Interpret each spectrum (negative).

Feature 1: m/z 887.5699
78.9588 (32, O3P-), 96.9696 (10, H2O4P-), 152.9960 (37, C3H6O5P-), 223.0014 (16, C6H8O7P-), 241.0121 (76, C6H10O8P-), 259.0226 (9, C6H12O9P-), 281.2487 (15, C18H33O2-), 283.2644 (100, C18H35O2-), 284.2679 (8), 297.0384 (7, C9H14O9P-), 303.2332 (6, C20H31O2-), 304.2366 (6), 305.2490 (88, C20H33O2-), 307.2647 (12, C20H35O2-), 315.0493 (5, C9H16O10P-), 419.2575 (5, C21H40O6P-)
Likely formula C47H85O13P ([M-H]-, ion C47H84O13P-). RT 11.0 min.

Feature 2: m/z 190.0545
84.0453 (19, C4H6NO-), 98.0611 (22, C5H8NO- loss of C2H4O2S), 112.0405 (10, C5H6NO2- loss of C2H6OS), 142.0511 (77, C6H8NO3- loss of CH4S), 147.0314 (25), 148.0439 (100, C5H10NO2S- loss of C2H2O), 190.0546 (37, precursor)
[M-H]- of N-acetyl-dl-methionine (C7H13NO3S); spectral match. CSCCC(N=C(C)O)C(=O)O. (Carboxylic acids and derivatives). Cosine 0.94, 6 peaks. RT 11.0 min.

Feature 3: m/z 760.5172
78.9588 (56, O3P-), 96.9696 (9, H2O4P-), 152.9960 (99, C3H6O5P-), 253.2174 (34, C16H29O2-), 255.2330 (82, C16H31O2-), 281.2487 (39, C18H33O2-), 283.2643 (100, C18H35O2-)
Likely formula C40H76NO10P ([M-H]-, ion C40H75NO10P-). Class: Glycerophospholipids. RT 11.0 min.

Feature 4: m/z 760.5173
78.9588 (52, O3P-), 96.9696 (8, H2O4P-), 152.9960 (95, C3H6O5P-), 253.2174 (32, C16H29O2-), 255.2331 (72, C16H31O2-), 281.2488 (33, C18H33O2-), 283.2644 (100, C18H35O2-)
Likely formula C40H76NO10P ([M-H]-, ion C40H75NO10P-). Class: Glycerophospholipids. RT 10.7 min.

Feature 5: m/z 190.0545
84.0453 (17, C4H6NO-), 98.0612 (25, C5H8NO- loss of C2H4O2S), 112.0405 (10, C5H6NO2- loss of C2H6OS), 142.0511 (71, C6H8NO3- loss of CH4S), 147.0315 (12), 148.0440 (100, C5H10NO2S- loss of C2H2O), 190.0546 (37, precursor)
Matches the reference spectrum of N-acetyl-dl-methionine. Formula C7H13NO3S, ion [M-H]-, structure CSCCC(N=C(C)O)C(=O)O. Compound class: Carboxylic acids and derivatives. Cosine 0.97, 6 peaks. RT 11.1 min.

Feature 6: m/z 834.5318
78.9588 (28, O3P-), 96.9696 (5, H2O4P-), 152.9960 (53, C3H6O5P-), 281.2489 (4, C18H33O2-), 283.2644 (100, C18H35O2-), 327.2334 (4, C22H31O2-)
Likely formula C46H78NO10P ([M-H]-, ion C46H77NO10P-). Class: Glycerophospholipids. RT 10.7 min.

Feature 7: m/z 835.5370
78.9588 (29, O3P-), 96.9696 (8, H2O4P-), 152.9960 (35, C3H6O5P-), 223.0014 (17, C6H8O7P-), 241.0120 (65, C6H10O8P-), 253.2174 (13, C16H29O2-), 255.2331 (89, C16H31O2-), 259.0224 (6, C6H12O9P-), 281.2487 (100, C18H33O2-), 283.2646 (16, C18H35O2-), 284.2677 (5), 297.0382 (7, C9H14O9P-), 391.2260 (6, C19H36O6P-), 553.2780 (4, C25H46O11P-)
Head-group and chain ions give phosphatidylinositol: PI 16:0_18:1, C43H81O13P, [M-H]-. Chain lengths come from the fragments; sn-positions and double-bond positions are open. RT 10.9 min.

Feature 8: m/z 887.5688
78.9588 (34, O3P-), 96.9696 (10, H2O4P-), 152.9960 (36, C3H6O5P-), 223.0015 (18, C6H8O7P-), 241.0121 (79, C6H10O8P-), 259.0224 (8, C6H12O9P-), 281.2487 (17, C18H33O2-), 283.2644 (100, C18H35O2-), 284.2677 (10), 297.0383 (8, C9H14O9P-), 303.2333 (7, C20H31O2-), 304.2365 (7), 305.2490 (86, C20H33O2-), 307.2646 (16, C20H35O2-), 315.0489 (5, C9H16O10P-), 419.2572 (5, C21H40O6P-)
Lipid: PI 18:0_20:3 (C47H85O13P, [M-H]-). Double-bond positions are not determined. RT 10.8 min.

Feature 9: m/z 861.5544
78.9588 (15, O3P-), 96.9696 (4, H2O4P-), 152.9960 (17, C3H6O5P-), 223.0015 (9, C6H8O7P-), 241.0121 (38, C6H10O8P-), 259.0224 (4, C6H12O9P-), 279.2332 (9, C18H31O2-), 281.2487 (100, C18H33O2-), 283.2644 (8, C18H35O2-)
Likely formula C45H83O13P ([M-H]-, ion C45H82O13P-). RT 10.8 min.

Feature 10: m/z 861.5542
78.9587 (15, O3P-), 96.9696 (4, H2O4P-), 152.9960 (17, C3H6O5P-), 223.0014 (8, C6H8O7P-), 241.0120 (35, C6H10O8P-), 279.2331 (7, C18H31O2-), 281.2487 (100, C18H33O2-), 283.2643 (7, C18H35O2-)
Likely formula C45H83O13P ([M-H]-, ion C45H82O13P-). Class: Glycerophospholipids. RT 11.1 min.

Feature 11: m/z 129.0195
85.0293 (100, C4H5O2- loss of CO2), 129.0195 (11, precursor)
Likely formula C5H6O4 ([M-H]-, ion C5H5O4-). RT 10.7 min.
Candidates for C5H6O4 [M-H]-, with the chance of each: 26% Itaconic acid, C=C(CC(=O)O)C(=O)O | 4% 3-hydroxy-4-oxopent-2-enoic acid, CC(=O)C(O)=CC(=O)O | 70% none of these

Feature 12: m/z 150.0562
107.0377 (2), 121.0534 (5, C7H7NO-•), 122.0613 (23, C7H8NO- loss of CO), 135.0327 (3, C7H5NO2-•), 150.0562 (100, precursor)
Composition C8H8NO2-; not identified further. RT 10.7 min.

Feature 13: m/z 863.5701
78.9588 (25, O3P-), 96.9696 (6, H2O4P-), 152.9960 (29, C3H6O5P-), 223.0014 (15, C6H8O7P-), 241.0120 (60, C6H10O8P-), 259.0225 (7, C6H12O9P-), 281.2487 (100, C18H33O2-), 282.2521 (12), 283.2646 (84, C18H35O2-), 297.0382 (7, C9H14O9P-), 419.2571 (5, C21H40O6P-), 581.3110 (4, C27H50O11P-)
Likely formula C45H85O13P ([M-H]-, ion C45H84O13P-). Class: Glycerophospholipids. RT 11.0 min.

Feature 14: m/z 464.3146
78.9588 (78, O3P-), 140.0120 (76, C2H7NO4P-), 152.9960 (8, C3H6O5P-), 196.0382 (100, C5H11NO5P-), 267.2697 (55, C18H35O-), 403.2626 (11, C21H40O5P- loss of C2H7NO), 464.3147 (50, precursor)
Composition C23H47NO6P-; not identified further. Class: Glycerophospholipids. RT 10.8 min.

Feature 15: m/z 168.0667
108.0456 (6, C6H6NO- loss of C2H4O2), 121.0534 (5), 122.0612 (32, C7H8NO- loss of CH2O2), 132.8680 (11), 138.0562 (16, C7H8NO2- loss of CH2O), 150.0562 (100, C8H8NO2- loss of H2O), 166.0511 (26), 168.0668 (29, precursor)
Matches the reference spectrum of pyridoxine. Formula C8H11NO3, ion [M-H]-, structure Cc1ncc(CO)c(CO)c1O. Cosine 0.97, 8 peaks. RT 11.1 min.

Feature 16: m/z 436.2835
78.9588 (82, O3P-), 140.0120 (74, C2H7NO4P-), 152.9960 (8, C3H6O5P-), 196.0382 (100, C5H11NO5P-), 239.2382 (63, C16H31O-), 375.2310 (12, C19H36O5P- loss of C2H7NO), 436.2838 (49, precursor)
Composition C21H43NO6P-; not identified further. Class: Glycerophospholipids. RT 10.9 min.

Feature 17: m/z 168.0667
108.0456 (5, C6H6NO- loss of C2H4O2), 121.0534 (5), 122.0612 (33, C7H8NO- loss of CH2O2), 132.8680 (9), 138.0562 (15, C7H8NO2- loss of CH2O), 150.0562 (100, C8H8NO2- loss of H2O), 166.0511 (26), 168.0668 (32, precursor)
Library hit: pyridoxine; C8H11NO3; [M-H]-; Cc1ncc(CO)c(CO)c1O. (Pyridines and derivatives). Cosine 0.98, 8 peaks. RT 10.9 min.

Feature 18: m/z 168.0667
108.0456 (7, C6H6NO- loss of C2H4O2), 121.0534 (5), 122.0613 (31, C7H8NO- loss of CH2O2), 132.8680 (5), 138.0562 (16, C7H8NO2- loss of CH2O), 150.0562 (100, C8H8NO2- loss of H2O), 166.0511 (26), 168.0668 (31, precursor)
Level 2: pyridoxine | C8H11NO3 | [M-H]- | Cc1ncc(CO)c(CO)c1O. Class: Organoheterocyclic compounds > Pyridines and derivatives. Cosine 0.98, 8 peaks. RT 10.7 min.

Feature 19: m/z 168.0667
108.0456 (6, C6H6NO- loss of C2H4O2), 121.0534 (4), 122.0612 (32, C7H8NO- loss of CH2O2), 132.8680 (11), 138.0562 (16, C7H8NO2- loss of CH2O), 150.0562 (100, C8H8NO2- loss of H2O), 166.0511 (26), 168.0668 (30, precursor)
C8H11NO3, seen as [M-H]-. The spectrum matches pyridoxine, Cc1ncc(CO)c(CO)c1O (MSI level 2). Isomers are not excluded. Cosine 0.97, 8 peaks. RT 11.0 min.

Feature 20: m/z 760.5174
78.9588 (56, O3P-), 96.9696 (9, H2O4P-), 152.9960 (100, C3H6O5P-), 253.2174 (34, C16H29O2-), 255.2331 (83, C16H31O2-), 281.2487 (40, C18H33O2-), 283.2644 (100, C18H35O2-)
Likely formula C40H76NO10P ([M-H]-, ion C40H75NO10P-). RT 11.1 min.

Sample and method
Organism or sample type: Mus musculus
Acquired on: Thermo Exactive Plus Orbitrap
Study design: Mouse bone marrow-derived macrophages were stimulated with LPS, cystine starvation, or both to study a lytic cell death driven by innate immune signaling and metabolic disruption. Polar metabolites were profiled by untargeted HILIC LC-MS in positive and negative modes.
Material: bone marrow-derived macrophages
Time: 9 h
Genotype: wild type
Method: HILIC, negative mode
Treatment: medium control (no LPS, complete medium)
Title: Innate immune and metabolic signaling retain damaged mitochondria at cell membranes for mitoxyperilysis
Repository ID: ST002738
